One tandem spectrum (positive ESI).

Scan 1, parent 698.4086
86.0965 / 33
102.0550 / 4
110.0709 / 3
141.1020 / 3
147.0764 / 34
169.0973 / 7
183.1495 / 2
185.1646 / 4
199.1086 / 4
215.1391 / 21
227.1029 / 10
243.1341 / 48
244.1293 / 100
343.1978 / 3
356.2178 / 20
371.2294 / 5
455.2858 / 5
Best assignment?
C32H56N7O10+; most likely C32H55N7O10 as [M+H]+. No structure assigned. Confidence 0.99. Observed at 2.5 min.
Fragment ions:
  m/z 371.2294 C17H31N4O5+
  m/z 356.2178 C17H30N3O5+
  m/z 244.1293 C10H18N3O4+
  m/z 243.1341 C11H19N2O4+
  m/z 227.1029 C10H15N2O4+
  m/z 215.1391 C10H19N2O3+
  m/z 185.1646 C10H21N2O+
  m/z 169.0973 C8H13N2O2+
  m/z 147.0764 C5H11N2O3+
  m/z 102.0550 C4H8NO2+
  m/z 86.0965 C5H12N+

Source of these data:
Source: Bacillus subtilis
MS platform: Q-Exactive
Data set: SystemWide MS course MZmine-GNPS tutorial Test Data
